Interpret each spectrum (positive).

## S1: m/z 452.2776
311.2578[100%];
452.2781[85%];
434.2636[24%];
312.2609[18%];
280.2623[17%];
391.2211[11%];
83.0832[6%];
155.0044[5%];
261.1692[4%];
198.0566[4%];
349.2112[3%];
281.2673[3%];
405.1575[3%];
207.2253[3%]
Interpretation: LPE 16:1, C21H42NO7P, [M+H]+; lysophosphatidylethanolamine by its class-specific fragments. Double-bond position and branching are not determined. It comes off at 328 s.

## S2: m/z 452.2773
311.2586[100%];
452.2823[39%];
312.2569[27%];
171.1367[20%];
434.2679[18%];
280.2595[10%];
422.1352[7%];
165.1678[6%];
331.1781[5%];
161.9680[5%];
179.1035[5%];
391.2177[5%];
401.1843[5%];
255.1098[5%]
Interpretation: Fragments are those of a lysophosphatidylethanolamine. Mass fits LPE 16:1, C21H42NO7P, as [M+H]+. Double-bond position and branching are not determined. It comes off at 329 s.

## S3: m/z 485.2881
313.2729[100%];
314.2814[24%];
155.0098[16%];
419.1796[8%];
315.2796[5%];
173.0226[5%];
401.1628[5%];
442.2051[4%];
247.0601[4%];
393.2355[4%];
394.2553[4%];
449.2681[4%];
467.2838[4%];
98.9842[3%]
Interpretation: [M+H]+ of C22H45O9P. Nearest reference: LPG 16:0; the fit is partial. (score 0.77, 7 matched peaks). It comes off at 332 s.

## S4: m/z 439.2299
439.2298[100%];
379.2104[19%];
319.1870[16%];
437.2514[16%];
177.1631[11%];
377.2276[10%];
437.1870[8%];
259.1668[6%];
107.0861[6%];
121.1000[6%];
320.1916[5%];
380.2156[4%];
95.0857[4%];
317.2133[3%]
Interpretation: Ion C21H36NaO8+, likely [M+Na]+ of C21H36O8; structure open. Likely class: Carboxylic acids and derivatives. It comes off at 342 s.

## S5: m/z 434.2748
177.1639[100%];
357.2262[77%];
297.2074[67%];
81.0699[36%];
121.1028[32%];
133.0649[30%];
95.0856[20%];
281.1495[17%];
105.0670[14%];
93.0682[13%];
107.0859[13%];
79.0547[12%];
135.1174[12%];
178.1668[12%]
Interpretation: Composition C21H40NO8+; not identified further. Likely class: Carboxylic acids and derivatives. It comes off at 343 s.

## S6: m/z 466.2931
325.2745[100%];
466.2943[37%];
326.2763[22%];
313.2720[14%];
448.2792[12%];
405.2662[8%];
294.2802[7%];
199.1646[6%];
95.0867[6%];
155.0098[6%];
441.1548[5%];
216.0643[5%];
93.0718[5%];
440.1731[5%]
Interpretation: lysophosphatidylethanolamine; LPE 17:1; C22H44NO7P; [M+H]+. The chain is known only by its carbons and double bonds. It comes off at 343 s.

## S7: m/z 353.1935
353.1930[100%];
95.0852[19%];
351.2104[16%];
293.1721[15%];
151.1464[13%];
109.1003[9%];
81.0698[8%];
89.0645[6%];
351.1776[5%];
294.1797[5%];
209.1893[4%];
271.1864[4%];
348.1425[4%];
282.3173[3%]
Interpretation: Ion C17H30NaO6+, likely [M+Na]+ of C17H30O6; structure open. It comes off at 347 s.
Chance of each structure for C17H30O6 [M+Na]+: 11% (3,7-diacetyloxy-2,8-dimethylnonan-5-yl) acetate, CC(=O)OC(CC(OC(C)=O)C(C)C)CC(OC(C)=O)C(C)C; 11% 2,2-bis(acetyloxymethyl)nonyl acetate, CCCCCCCC(COC(C)=O)(COC(C)=O)COC(C)=O; 78% something else

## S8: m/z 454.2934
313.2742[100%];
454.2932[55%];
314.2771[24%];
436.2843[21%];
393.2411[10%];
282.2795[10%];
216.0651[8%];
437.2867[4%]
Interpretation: Lipid: LPE 16:0 (C21H44NO7P, [M+H]+). It comes off at 347 s.

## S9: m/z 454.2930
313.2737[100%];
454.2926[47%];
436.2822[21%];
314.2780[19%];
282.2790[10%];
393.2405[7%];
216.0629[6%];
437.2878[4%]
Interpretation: Level 3: LPE 16:0 | C21H44NO7P | [M+H]+. It comes off at 348 s.

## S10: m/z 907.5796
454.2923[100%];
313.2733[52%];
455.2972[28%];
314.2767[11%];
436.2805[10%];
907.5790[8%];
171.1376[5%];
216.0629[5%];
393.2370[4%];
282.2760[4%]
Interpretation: Composition C42H89N2O14P2+; not identified further. It comes off at 348 s.

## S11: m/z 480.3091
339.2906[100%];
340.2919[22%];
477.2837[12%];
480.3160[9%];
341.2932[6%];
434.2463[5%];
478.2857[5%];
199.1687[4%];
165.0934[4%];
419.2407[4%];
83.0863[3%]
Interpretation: Fragments are those of a lysophosphatidylethanolamine. Mass fits LPE 18:1, C23H46NO7P, as [M+H]+. The chain is known only by its carbons and double bonds. It comes off at 350 s.

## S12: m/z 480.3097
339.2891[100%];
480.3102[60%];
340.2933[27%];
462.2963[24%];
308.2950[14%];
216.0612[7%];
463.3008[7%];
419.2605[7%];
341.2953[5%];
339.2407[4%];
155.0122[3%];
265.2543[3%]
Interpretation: Level 3: LPE 18:1 | C23H46NO7P | [M+H]+. The chain is known only by its carbons and double bonds. It comes off at 356 s.

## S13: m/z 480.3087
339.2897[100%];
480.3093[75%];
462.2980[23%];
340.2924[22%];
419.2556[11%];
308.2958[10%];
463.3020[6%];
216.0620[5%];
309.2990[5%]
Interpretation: [M+H]+ of LPE 18:1, C23H46NO7P (rule-based lipid annotation). Double-bond position and branching are not determined. It comes off at 356 s.

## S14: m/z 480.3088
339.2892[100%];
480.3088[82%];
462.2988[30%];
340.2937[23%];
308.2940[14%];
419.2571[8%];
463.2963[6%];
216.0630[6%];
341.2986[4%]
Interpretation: [M+H]+ of LPE 18:1, C23H46NO7P (rule-based lipid annotation). The chain is known only by its carbons and double bonds. It comes off at 358 s.

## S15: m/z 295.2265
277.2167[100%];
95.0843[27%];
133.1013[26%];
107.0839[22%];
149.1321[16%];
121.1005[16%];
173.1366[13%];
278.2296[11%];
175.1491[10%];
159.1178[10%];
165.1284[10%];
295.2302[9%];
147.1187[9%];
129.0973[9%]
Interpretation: Composition C18H31O3+; not identified further. It comes off at 360 s.

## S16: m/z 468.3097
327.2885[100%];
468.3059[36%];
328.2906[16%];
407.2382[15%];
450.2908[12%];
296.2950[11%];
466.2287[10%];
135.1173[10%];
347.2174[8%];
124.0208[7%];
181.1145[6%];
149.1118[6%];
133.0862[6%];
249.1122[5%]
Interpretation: Fragments are those of a lysophosphatidylethanolamine. Mass fits LPE 17:0, C22H46NO7P, as [M+H]+. It comes off at 365 s.

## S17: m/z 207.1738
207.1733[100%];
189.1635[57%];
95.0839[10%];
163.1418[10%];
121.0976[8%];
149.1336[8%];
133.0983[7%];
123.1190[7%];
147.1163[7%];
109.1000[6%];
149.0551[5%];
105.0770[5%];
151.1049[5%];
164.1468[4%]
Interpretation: Composition C14H23O+; not identified further. It comes off at 370 s.

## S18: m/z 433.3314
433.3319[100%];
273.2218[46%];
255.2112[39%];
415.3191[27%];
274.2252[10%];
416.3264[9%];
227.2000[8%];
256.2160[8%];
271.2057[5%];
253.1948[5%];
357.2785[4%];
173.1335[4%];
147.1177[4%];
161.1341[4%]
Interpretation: Ion C27H45O4+, likely [M+H]+ of C27H44O4; structure open. It comes off at 382 s.

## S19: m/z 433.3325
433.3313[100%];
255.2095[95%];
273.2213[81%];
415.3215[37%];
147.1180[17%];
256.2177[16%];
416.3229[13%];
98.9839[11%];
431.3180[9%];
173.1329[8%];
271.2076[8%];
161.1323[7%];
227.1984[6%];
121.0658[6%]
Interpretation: Ion C27H45O4+, likely [M+H]+ of C27H44O4; structure open. It comes off at 383 s.

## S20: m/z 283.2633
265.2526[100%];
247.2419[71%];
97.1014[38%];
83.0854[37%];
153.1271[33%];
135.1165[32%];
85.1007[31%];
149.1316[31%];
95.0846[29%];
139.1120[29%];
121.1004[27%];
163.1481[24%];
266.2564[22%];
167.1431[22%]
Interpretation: Composition C18H35O2+; not identified further. It comes off at 386 s.

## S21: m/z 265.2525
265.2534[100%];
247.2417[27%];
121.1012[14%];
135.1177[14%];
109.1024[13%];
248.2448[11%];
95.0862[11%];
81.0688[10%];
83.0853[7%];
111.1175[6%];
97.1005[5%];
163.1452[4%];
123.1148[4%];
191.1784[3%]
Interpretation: Composition C18H33O+; not identified further. It comes off at 386 s.

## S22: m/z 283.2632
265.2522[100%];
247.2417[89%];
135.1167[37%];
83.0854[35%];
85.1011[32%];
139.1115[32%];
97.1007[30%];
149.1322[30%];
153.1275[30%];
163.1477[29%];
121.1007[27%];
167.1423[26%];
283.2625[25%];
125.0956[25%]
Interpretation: Composition C18H35O2+; not identified further. It comes off at 388 s.

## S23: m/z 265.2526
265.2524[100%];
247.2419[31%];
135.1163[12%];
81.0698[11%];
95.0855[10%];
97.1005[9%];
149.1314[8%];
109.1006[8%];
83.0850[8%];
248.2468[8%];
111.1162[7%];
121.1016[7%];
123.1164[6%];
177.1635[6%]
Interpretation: Composition C18H33O+; not identified further. Likely class: Fatty Acyls. It comes off at 388 s.

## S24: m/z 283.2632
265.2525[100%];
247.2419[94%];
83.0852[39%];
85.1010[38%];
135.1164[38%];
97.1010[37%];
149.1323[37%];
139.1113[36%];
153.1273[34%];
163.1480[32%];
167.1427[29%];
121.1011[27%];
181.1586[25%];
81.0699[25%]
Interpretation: Composition C18H35O2+; not identified further. It comes off at 388 s.

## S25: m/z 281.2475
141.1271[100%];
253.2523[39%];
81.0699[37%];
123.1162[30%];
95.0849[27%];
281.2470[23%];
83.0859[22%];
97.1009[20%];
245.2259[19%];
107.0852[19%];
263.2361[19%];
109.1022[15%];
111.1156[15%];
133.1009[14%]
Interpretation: Composition C18H33O2+; not identified further. It comes off at 397 s.

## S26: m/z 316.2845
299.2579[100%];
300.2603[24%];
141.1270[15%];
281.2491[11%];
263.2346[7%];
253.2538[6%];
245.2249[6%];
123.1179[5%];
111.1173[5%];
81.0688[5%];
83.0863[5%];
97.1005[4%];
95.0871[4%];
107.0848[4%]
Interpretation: Composition C18H38NO3+; not identified further. This ion alone may not settle the call. It comes off at 397 s.

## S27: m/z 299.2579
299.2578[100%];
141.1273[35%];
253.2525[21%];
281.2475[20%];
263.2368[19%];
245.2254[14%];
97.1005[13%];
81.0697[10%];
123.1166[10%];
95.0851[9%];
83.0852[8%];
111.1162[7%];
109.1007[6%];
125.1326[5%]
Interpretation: Composition C18H35O3+; not identified further. It comes off at 398 s.

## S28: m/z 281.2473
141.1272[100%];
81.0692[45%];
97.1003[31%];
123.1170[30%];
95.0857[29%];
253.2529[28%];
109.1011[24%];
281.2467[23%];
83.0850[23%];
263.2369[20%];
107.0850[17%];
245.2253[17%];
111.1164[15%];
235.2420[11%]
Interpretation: Composition C18H33O2+; not identified further. It comes off at 398 s.

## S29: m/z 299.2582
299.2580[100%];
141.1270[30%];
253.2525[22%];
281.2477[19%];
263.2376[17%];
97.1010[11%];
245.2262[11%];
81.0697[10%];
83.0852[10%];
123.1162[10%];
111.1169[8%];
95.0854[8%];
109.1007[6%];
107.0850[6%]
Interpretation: Composition C18H35O3+; not identified further. It comes off at 399 s.

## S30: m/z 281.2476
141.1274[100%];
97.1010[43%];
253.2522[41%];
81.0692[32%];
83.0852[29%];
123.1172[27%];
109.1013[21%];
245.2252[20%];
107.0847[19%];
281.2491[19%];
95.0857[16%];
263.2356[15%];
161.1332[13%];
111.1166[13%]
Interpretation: Composition C18H33O2+; not identified further. It comes off at 399 s.

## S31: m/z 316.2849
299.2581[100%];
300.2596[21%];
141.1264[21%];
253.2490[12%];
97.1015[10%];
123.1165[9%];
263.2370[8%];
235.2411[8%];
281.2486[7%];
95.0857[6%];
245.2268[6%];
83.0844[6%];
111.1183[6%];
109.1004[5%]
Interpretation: Ion C18H38NO3+, likely [M+NH4]+ of C18H34O3; structure open. Likely class: Fatty Acyls. It comes off at 399 s.
Chance of each structure for C18H34O3 [M+NH4]+: 28% 10-Oxooctadecanoic acid, CCCCCCCCC(=O)CCCCCCCCC(=O)O; 5% FA 18:1+1O, CCCCCCCCC1OC1CCCCCCCC(=O)O; 67% something else

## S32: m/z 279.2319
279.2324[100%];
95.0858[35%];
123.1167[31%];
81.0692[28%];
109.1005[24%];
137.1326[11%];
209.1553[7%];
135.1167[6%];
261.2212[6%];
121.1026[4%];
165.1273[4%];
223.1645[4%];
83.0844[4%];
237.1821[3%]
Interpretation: Composition C18H31O2+; not identified further. It comes off at 416 s.

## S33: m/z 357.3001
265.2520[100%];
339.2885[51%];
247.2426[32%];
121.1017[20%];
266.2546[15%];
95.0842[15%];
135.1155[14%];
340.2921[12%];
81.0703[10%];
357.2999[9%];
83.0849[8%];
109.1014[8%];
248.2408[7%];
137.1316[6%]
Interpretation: [M+H]+ of MG 18:1, C21H40O4; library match, given at the level the spectrum supports. It comes off at 438 s.

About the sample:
Sample origin: Homo sapiens
Mass spectrometer: maXis
Study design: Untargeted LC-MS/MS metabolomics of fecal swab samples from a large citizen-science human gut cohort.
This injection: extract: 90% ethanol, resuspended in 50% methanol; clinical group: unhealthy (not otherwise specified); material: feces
Dataset: AmericanGut3K dataset
MassIVE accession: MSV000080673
